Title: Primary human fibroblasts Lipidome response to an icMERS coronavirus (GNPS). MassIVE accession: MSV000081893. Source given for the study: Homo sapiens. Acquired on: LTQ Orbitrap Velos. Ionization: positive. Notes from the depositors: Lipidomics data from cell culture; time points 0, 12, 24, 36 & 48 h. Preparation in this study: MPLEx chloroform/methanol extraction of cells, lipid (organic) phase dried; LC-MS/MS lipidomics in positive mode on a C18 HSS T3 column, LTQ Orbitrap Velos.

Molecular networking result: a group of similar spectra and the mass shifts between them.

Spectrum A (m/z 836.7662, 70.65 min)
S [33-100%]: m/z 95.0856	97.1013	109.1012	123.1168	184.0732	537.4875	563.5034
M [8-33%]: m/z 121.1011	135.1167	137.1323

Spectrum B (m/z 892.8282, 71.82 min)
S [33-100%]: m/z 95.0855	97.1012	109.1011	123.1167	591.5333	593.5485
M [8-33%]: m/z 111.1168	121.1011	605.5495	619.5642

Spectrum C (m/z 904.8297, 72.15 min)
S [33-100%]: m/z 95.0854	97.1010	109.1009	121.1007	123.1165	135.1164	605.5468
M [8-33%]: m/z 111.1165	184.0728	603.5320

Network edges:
B vs A: delta m/z 56.0620, +C4H8
C vs B: delta m/z 12.0015, +C

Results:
B: Lipid: TG 53:1 (C56H106O6, [M+NH4]+). Only the total of carbons and double bonds is known.
A: Lipid: TG 49:1 (C52H98O6, [M+NH4]+).
C: Lipid: TG 54:2 (C57H106O6, [M+NH4]+).
